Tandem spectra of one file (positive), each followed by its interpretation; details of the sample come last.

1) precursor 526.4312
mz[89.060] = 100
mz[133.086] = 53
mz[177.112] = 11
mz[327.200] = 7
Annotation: Ion C27H60NO8+, likely [M+NH4]+ of C27H56O8; structure open. Class: Organooxygen compounds. Retention time: 349 s.
Candidates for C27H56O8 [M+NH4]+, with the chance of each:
- CCCCCCCCCCCCCOCCOCCOCCOCCOCCOCCOCCO: 19%
- CCCCCCCCCCCC(C)OCCOCCOCCOCCOCCOCCOCCO (in silico): 10%
- none of these: 71%

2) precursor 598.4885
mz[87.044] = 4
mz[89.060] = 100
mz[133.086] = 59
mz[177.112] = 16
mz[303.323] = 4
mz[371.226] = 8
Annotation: Ion C31H68NO9+, likely [M+NH4]+ of C31H64O9; structure open. Retention time: 349 s.
Candidates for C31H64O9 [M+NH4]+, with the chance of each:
- CCCCCCCCCCCCCCCOCCOCCOCCOCCOCCOCCOCCOCCO: 26%
- CCCCCCCCCCCCCC(C)OCCOCCOCCOCCOCCOCCOCCOCCO (in silico): 5%
- CC(C)CCCC(C)CCCC(C)CCOCCOCCOCCOCCOCCOCCOCCOCCO: 4%
- none of these: 65%

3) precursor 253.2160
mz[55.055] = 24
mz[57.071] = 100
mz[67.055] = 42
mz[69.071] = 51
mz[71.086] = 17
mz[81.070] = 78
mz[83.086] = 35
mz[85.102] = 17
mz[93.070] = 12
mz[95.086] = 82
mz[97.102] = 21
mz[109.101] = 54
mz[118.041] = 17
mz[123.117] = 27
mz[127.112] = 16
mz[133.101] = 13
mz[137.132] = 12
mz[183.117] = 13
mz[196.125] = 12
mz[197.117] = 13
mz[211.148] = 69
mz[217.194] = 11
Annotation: Ion formula C16H29O2+; adduct and structure open. Class: Fatty Acyls. Retention time: 335 s.
Fragment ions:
- 137.132 = C10H17+
- 133.101 = C10H13+
- 127.112 = C8H15O+
- 123.117 = C9H15+
- 109.101 = C8H13+
- 97.102 = C7H13+
- 95.086 = C7H11+
- 93.070 = C7H9+
- 85.102 = C6H13+
- 83.086 = C6H11+
- 81.070 = C6H9+
- 71.086 = C5H11+
- 69.071 = C5H9+
- 67.055 = C5H7+
- 57.071 = C4H9+
- 55.055 = C4H7+

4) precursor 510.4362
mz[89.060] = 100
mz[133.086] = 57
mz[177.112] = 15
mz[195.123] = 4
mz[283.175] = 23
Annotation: Ion C27H60NO7+, likely [M+NH4]+ of C27H56O7; structure open. Retention time: 349 s.
Fragment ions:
- 283.175 = C12H27O7+
Candidates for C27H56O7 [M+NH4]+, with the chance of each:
- CCCCCCCCCCCCCCCOCCOCCOCCOCCOCCOCCO: 50%
- none of these: 50%

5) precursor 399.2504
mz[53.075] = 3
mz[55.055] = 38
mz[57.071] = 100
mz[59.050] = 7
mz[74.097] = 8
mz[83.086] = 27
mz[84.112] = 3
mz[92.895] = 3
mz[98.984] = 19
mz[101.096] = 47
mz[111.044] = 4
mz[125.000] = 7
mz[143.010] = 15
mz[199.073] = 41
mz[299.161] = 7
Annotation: [M+H]+, C18H39O7P, CCCCOCCOP(=O)(OCCOCCCC)OCCOCCCC, Tri(butoxyethyl)phosphate [level 2]. Retention time: 333 s.
Fragment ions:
- 199.073 = C6H16O5P+
- 143.010 = C2H8O5P+
- 125.000 = C2H6O4P+
- 101.096 = C6H13O+
- 98.984 = H4O4P+
- 83.086 = C6H11+
- 59.050 = C3H7O+
- 57.071 = C4H9+
- 55.055 = C4H7+

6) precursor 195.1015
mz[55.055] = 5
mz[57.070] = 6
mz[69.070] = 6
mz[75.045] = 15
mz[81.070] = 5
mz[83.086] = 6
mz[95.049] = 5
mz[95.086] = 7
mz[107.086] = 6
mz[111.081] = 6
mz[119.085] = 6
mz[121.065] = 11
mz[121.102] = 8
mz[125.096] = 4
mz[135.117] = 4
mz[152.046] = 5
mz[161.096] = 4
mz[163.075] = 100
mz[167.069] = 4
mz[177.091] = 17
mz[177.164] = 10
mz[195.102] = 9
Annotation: Ion formula C11H15O3+; adduct and structure open. Retention time: 334 s.
Fragment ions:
- 195.102 = C11H15O3+ precursor
- 177.091 = C11H13O2+
- 163.075 = C10H11O2+
- 121.102 = C9H13+
- 121.065 = C8H9O+
- 119.085 = C9H11+
- 111.081 = C7H11O+
- 107.086 = C8H11+
- 95.086 = C7H11+
- 95.049 = C6H7O+
- 83.086 = C6H11+
- 81.070 = C6H9+
- 75.045 = C3H7O2+
- 69.070 = C5H9+
- 57.070 = C4H9+
- 55.055 = C4H7+

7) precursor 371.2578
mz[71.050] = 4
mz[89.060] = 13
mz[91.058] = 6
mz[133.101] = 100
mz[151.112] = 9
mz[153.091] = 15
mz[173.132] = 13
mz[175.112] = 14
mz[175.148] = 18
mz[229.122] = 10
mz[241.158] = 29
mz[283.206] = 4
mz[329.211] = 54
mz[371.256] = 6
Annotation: Ion formula C24H35O3+; adduct and structure open. Retention time: 348 s.
Fragment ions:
- 371.256 = C24H35O3+ precursor
- 241.158 = C17H21O+
- 229.122 = C15H17O2+
- 175.148 = C13H19+
- 175.112 = C12H15O+
- 173.132 = C13H17+
- 153.091 = C9H13O2+
- 151.112 = C10H15O+
- 133.101 = C10H13+
- 71.050 = C4H7O+

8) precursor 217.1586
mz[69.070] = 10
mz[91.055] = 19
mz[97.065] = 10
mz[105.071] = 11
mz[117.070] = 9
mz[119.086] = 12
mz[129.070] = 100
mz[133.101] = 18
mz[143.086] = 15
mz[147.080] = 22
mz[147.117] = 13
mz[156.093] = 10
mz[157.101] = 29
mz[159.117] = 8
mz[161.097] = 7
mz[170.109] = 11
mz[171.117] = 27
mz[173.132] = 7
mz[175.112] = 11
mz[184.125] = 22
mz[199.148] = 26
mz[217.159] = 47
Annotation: Ion formula C15H21O+; adduct and structure open. Possibly formed in the source. Retention time: 347 s.
Fragment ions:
- 217.159 = C15H21O+ precursor
- 199.148 = C15H19+
- 184.125 = C14H16+•
- 175.112 = C12H15O+
- 173.132 = C13H17+
- 171.117 = C13H15+
- 170.109 = C13H14+•
- 161.097 = C11H13O+
- 159.117 = C12H15+
- 157.101 = C12H13+
- 147.117 = C11H15+
- 147.080 = C10H11O+
- 143.086 = C11H11+
- 133.101 = C10H13+
- 129.070 = C10H9+
- 119.086 = C9H11+
- 117.070 = C9H9+
- 105.071 = C8H9+
- 97.065 = C6H9O+
- 91.055 = C7H7+
- 69.070 = C5H9+

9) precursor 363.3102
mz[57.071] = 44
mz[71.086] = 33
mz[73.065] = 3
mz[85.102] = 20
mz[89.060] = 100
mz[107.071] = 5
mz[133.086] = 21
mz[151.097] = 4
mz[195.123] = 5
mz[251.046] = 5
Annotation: Neutral formula C20H42O5 ([M+H]+); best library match 3,6,9,12-Tetraoxatetracosan-1-ol, SMILES CCCCCCCCCCCCOCCOCCOCCOCCO. Chain, branch and double-bond positions are not determined. Retention time: 345 s.
Fragment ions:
- 195.123 = C8H19O5+
- 151.097 = C6H15O4+
- 107.071 = C4H11O3+
- 85.102 = C6H13+
- 73.065 = C4H9O+
- 71.086 = C5H11+
- 57.071 = C4H9+

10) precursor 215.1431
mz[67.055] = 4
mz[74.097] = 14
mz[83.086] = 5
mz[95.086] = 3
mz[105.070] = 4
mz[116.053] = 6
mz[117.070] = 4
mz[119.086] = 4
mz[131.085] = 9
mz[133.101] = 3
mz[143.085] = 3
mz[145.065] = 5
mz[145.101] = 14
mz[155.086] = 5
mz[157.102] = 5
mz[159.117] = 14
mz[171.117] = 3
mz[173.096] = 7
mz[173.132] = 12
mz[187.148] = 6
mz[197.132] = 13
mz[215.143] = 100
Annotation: Ion formula C15H19O+; adduct and structure open. Retention time: 333 s.
Fragment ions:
- 215.143 = C15H19O+ precursor
- 197.132 = C15H17+
- 187.148 = C14H19+
- 173.132 = C13H17+
- 173.096 = C12H13O+
- 171.117 = C13H15+
- 159.117 = C12H15+
- 157.102 = C12H13+
- 155.086 = C12H11+
- 145.101 = C11H13+
- 145.065 = C10H9O+
- 143.085 = C11H11+
- 133.101 = C10H13+
- 131.085 = C10H11+
- 119.086 = C9H11+
- 117.070 = C9H9+
- 105.070 = C8H9+
- 95.086 = C7H11+
- 83.086 = C6H11+
- 67.055 = C5H7+

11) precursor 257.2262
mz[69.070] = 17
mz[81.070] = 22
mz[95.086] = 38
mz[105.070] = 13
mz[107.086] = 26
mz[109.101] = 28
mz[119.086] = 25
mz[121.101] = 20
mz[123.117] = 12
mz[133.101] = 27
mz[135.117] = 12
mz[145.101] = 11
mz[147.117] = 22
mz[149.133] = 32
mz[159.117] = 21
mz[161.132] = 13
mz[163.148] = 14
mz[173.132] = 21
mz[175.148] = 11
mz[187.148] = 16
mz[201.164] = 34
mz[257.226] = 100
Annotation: Ion formula C19H29+; adduct and structure open. Retention time: 358 s.
Fragment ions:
- 257.226 = C19H29+ precursor
- 201.164 = C15H21+
- 187.148 = C14H19+
- 175.148 = C13H19+
- 173.132 = C13H17+
- 163.148 = C12H19+
- 161.132 = C12H17+
- 159.117 = C12H15+
- 149.133 = C11H17+
- 147.117 = C11H15+
- 145.101 = C11H13+
- 135.117 = C10H15+
- 133.101 = C10H13+
- 123.117 = C9H15+
- 121.101 = C9H13+
- 119.086 = C9H11+
- 109.101 = C8H13+
- 107.086 = C8H11+
- 105.070 = C8H9+
- 95.086 = C7H11+
- 81.070 = C6H9+
- 69.070 = C5H9+

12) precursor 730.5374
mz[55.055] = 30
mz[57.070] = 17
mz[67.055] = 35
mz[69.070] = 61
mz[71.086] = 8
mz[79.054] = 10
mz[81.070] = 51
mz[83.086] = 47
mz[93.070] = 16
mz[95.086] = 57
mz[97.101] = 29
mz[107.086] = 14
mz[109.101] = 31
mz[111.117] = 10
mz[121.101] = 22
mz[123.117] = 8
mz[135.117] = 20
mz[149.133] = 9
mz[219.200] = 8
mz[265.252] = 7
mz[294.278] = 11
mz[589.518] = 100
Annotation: Level 3: PE 35:2 | C40H76NO8P | [M+H]+. Sum composition; the individual chains are not resolved. Retention time: 351 s.
Fragment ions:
- 149.133 = C11H17+
- 135.117 = C10H15+
- 123.117 = C9H15+
- 121.101 = C9H13+
- 111.117 = C8H15+
- 109.101 = C8H13+
- 107.086 = C8H11+
- 97.101 = C7H13+
- 95.086 = C7H11+
- 93.070 = C7H9+
- 83.086 = C6H11+
- 81.070 = C6H9+
- 79.054 = C6H7+
- 71.086 = C5H11+
- 69.070 = C5H9+
- 67.055 = C5H7+
- 57.070 = C4H9+
- 55.055 = C4H7+

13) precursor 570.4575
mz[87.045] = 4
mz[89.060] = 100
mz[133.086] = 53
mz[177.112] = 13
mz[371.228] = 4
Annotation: Ion C29H64NO9+, likely [M+NH4]+ of C29H60O9; structure open. Retention time: 348 s.
Fragment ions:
- 177.112 = C8H17O4+
- 133.086 = C6H13O3+
- 89.060 = C4H9O2+
Candidates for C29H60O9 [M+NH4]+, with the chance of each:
- CCCCCCCCCCCC(C)OCCOCCOCCOCCOCCOCCOCCOCCO: 26%
- CCCCCCCCCCCCCOCCOCCOCCOCCOCCOCCOCCOCCO: 14%
- CCCCCCCCCCC(CC)OCCOCCOCCOCCOCCOCCOCCOCCO (in silico): 4%
- CCCCCCC(CCCCCC)OCCOCCOCCOCCOCCOCCOCCOCCO (in silico): 3%
- none of these: 53%

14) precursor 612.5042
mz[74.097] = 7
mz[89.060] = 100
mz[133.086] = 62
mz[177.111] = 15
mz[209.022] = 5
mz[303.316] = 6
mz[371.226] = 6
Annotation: Ion C32H70NO9+, likely [M+NH4]+ of C32H66O9; structure open. Retention time: 355 s.
Candidates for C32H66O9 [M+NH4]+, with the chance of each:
- CCCCCCCCCCCCCCCCOCCOCCOCCOCCOCCOCCOCCOCCO: 49%
- CCCCCCCCCCCCCCC(C)OCCOCCOCCOCCOCCOCCOCCOCCO (in silico): 3%
- none of these: 48%

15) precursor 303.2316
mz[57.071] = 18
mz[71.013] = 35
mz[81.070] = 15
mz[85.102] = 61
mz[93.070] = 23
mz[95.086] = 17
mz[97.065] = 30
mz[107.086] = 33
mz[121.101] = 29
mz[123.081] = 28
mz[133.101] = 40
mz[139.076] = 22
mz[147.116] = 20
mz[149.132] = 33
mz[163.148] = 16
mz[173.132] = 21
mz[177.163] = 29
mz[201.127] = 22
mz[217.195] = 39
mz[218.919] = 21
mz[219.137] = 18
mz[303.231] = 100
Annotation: Ion formula C20H31O2+; adduct and structure open. Retention time: 346 s.
Fragment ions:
- 303.231 = C20H31O2+ precursor
- 217.195 = C16H25+
- 201.127 = C14H17O+
- 177.163 = C13H21+
- 173.132 = C13H17+
- 163.148 = C12H19+
- 149.132 = C11H17+
- 139.076 = C8H11O2+
- 133.101 = C10H13+
- 123.081 = C8H11O+
- 121.101 = C9H13+
- 107.086 = C8H11+
- 97.065 = C6H9O+
- 95.086 = C7H11+
- 93.070 = C7H9+
- 85.102 = C6H13+
- 81.070 = C6H9+
- 71.013 = C3H3O2+
- 57.071 = C4H9+

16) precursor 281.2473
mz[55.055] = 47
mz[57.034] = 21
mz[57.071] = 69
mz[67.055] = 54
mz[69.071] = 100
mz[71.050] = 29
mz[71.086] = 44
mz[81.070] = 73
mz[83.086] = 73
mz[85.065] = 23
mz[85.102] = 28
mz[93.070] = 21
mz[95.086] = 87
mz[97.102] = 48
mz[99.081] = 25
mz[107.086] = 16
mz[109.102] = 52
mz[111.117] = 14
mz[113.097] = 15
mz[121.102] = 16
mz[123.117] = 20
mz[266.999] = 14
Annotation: Ion formula C18H33O2+; adduct and structure open. Retention time: 346 s.
Fragment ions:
- 123.117 = C9H15+
- 121.102 = C9H13+
- 113.097 = C7H13O+
- 111.117 = C8H15+
- 109.102 = C8H13+
- 107.086 = C8H11+
- 99.081 = C6H11O+
- 97.102 = C7H13+
- 95.086 = C7H11+
- 93.070 = C7H9+
- 85.102 = C6H13+
- 85.065 = C5H9O+
- 83.086 = C6H11+
- 81.070 = C6H9+
- 71.086 = C5H11+
- 71.050 = C4H7O+
- 69.071 = C5H9+
- 67.055 = C5H7+
- 57.071 = C4H9+
- 57.034 = C3H5O+
- 55.055 = C4H7+

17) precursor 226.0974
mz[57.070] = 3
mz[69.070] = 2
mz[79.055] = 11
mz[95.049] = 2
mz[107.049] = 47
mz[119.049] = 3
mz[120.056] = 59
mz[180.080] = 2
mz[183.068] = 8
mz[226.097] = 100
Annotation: Putatively Drometrizole (C13H11N3O, [M+H]+): Cc1ccc(O)c(-n2nc3ccccc3n2)c1 No standard was run, so an isomer is possible. Retention time: 334 s.
Fragment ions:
- 226.097 = C13H12N3O+ precursor
- 183.068 = C12H9NO+•
- 120.056 = C6H6N3+
- 107.049 = C7H7O+
- 79.055 = C6H7+

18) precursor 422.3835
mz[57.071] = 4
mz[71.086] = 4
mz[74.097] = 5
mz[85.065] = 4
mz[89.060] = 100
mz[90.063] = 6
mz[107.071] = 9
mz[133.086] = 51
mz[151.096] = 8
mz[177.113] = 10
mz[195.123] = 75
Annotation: Ion C23H52NO5+, likely [M+NH4]+ of C23H48O5; structure open. Retention time: 350 s.
Fragment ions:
- 195.123 = C8H19O5+
- 151.096 = C6H15O4+
- 107.071 = C4H11O3+
- 85.065 = C5H9O+
- 57.071 = C4H9+
Candidates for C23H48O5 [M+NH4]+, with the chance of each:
- 2-[2-[2-(2-pentadecoxyethoxy)ethoxy]ethoxy]ethanol, CCCCCCCCCCCCCCCOCCOCCOCCOCCO: 48%
- none of these: 52%

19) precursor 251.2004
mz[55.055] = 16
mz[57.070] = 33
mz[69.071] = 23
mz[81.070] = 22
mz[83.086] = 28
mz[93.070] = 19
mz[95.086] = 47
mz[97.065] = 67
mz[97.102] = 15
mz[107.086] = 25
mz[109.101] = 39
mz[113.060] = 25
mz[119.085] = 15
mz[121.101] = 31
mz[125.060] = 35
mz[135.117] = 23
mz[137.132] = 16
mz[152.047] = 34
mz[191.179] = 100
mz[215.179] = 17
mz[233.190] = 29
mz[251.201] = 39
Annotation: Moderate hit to Sclareolide, CC1(C)CCCC2(C)C1CCC1(C)OC(=O)CC12; C16H26O2 as [M+H]+. The formula is firmer than the structure. Retention time: 336 s.
Fragment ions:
- 251.201 = C16H27O2+ precursor
- 233.190 = C16H25O+
- 215.179 = C16H23+
- 191.179 = C14H23+
- 137.132 = C10H17+
- 135.117 = C10H15+
- 121.101 = C9H13+
- 119.085 = C9H11+
- 109.101 = C8H13+
- 107.086 = C8H11+
- 97.102 = C7H13+
- 97.065 = C6H9O+
- 95.086 = C7H11+
- 93.070 = C7H9+
- 83.086 = C6H11+
- 81.070 = C6H9+
- 69.071 = C5H9+
- 57.070 = C4H9+
- 55.055 = C4H7+

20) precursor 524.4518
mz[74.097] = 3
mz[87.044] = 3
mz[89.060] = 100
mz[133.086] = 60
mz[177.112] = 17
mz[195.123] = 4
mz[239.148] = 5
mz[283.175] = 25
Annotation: Ion C28H62NO7+, likely [M+NH4]+ of C28H58O7; structure open. Retention time: 356 s.
Fragment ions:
- 283.175 = C12H27O7+
- 239.148 = C10H23O6+
- 195.123 = C8H19O5+
Candidates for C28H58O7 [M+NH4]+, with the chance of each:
- CCCCCCCCCCCCCCCCOCCOCCOCCOCCOCCOCCO: 45%
- CCCCCCCCCCCCCCC(C)OCCOCCOCCOCCOCCOCCO (in silico): 4%
- none of these: 51%

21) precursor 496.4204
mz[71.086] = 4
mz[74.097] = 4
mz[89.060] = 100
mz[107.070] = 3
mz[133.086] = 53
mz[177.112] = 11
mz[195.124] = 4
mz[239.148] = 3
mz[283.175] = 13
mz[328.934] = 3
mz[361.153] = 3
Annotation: Ion C26H58NO7+, likely [M+NH4]+ of C26H54O7; structure open. Retention time: 356 s.
Fragment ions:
- 283.175 = C12H27O7+
Candidates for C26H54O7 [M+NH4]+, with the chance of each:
- 3,6,9,12,15,18-Hexaoxadotriacontan-1-ol, CCCCCCCCCCCCCCOCCOCCOCCOCCOCCOCCO: 30%
- CCCCCCCCCCCCC(C)OCCOCCOCCOCCOCCOCCO (in silico): 7%
- none of these: 63%

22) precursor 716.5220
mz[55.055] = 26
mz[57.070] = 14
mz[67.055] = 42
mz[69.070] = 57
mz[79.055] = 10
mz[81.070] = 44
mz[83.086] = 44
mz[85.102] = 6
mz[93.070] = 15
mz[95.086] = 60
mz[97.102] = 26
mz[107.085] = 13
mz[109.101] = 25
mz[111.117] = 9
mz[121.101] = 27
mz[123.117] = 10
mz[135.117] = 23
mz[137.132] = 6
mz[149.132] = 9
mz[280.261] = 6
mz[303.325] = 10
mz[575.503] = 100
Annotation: Lipid: PE 34:2 (C39H74NO8P, [M+H]+). Only the total of carbons and double bonds is known. Retention time: 345 s.
Fragment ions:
- 575.503 = C37H67O4+
- 149.132 = C11H17+
- 137.132 = C10H17+
- 135.117 = C10H15+
- 123.117 = C9H15+
- 121.101 = C9H13+
- 111.117 = C8H15+
- 109.101 = C8H13+
- 107.085 = C8H11+
- 97.102 = C7H13+
- 95.086 = C7H11+
- 93.070 = C7H9+
- 85.102 = C6H13+
- 83.086 = C6H11+
- 81.070 = C6H9+
- 79.055 = C6H7+
- 69.070 = C5H9+
- 67.055 = C5H7+
- 57.070 = C4H9+
- 55.055 = C4H7+

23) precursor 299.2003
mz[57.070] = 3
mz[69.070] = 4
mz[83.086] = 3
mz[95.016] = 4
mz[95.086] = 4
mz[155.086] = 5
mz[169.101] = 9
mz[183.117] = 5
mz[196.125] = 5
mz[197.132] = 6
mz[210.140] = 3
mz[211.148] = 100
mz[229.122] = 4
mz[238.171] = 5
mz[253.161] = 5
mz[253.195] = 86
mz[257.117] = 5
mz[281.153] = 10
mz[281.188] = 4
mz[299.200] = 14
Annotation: Ion formula C20H27O2+; adduct and structure open. Retention time: 335 s.
Fragment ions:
- 299.200 = C20H27O2+ precursor
- 253.195 = C19H25+
- 211.148 = C16H19+
- 197.132 = C15H17+
- 183.117 = C14H15+
- 169.101 = C13H13+
- 155.086 = C12H11+
Candidates, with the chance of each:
- CC(C)c1ccc2c(c1)CC1OC(=O)C3(C)CCCC2(C)C13 as [M+H]+: 24%
- CC(C)c1ccc2c(c1)C1CC3C(C)(C)CCCC23C(=O)O1 as [M+H]+ (in silico): 6%
- CC(C)c1ccc2c(c1)CC=C1C(C)(C(=O)O)CCCC12C as [M+H]+: 5%
- CC(C)c1ccc2c(c1)CCC1C(C)(C(=O)O)CCC(O)C21C as [M+H-H2O]+: 4%
- none of these: 61%

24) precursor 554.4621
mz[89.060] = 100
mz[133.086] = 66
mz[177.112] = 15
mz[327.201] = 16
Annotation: Ion C29H64NO8+, likely [M+NH4]+ of C29H60O8; structure open. Retention time: 349 s.
Candidates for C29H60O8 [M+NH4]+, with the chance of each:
- CCCCCCCCCCCCCCCOCCOCCOCCOCCOCCOCCOCCO: 24%
- CCCCCCCCCCCCCC(C)OCCOCCOCCOCCOCCOCCOCCO (in silico): 6%
- none of these: 70%

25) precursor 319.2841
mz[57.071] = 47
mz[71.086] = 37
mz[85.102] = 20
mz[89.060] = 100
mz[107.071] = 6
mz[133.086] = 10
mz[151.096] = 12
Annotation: C18H38O4, seen as [M+H]+. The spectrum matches Triethylene Glycol Monododecyl Ether, C(CCCCC)CCCCCCOCCOCCOCCO (MSI level 2). The spectrum does not place double bonds or branches. Retention time: 346 s.
Fragment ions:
- 151.096 = C6H15O4+
- 107.071 = C4H11O3+
- 85.102 = C6H13+
- 71.086 = C5H11+
- 57.071 = C4H9+

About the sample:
Instrument: Q Exactive HF
Preparation in this study: Cell extract incubated 2 h with E. coli CutA, precipitated/extracted with ethyl acetate, dried, resuspended in 50% MeOH; LC-MS on Q Exactive HF.
Run type: pooled QC
Data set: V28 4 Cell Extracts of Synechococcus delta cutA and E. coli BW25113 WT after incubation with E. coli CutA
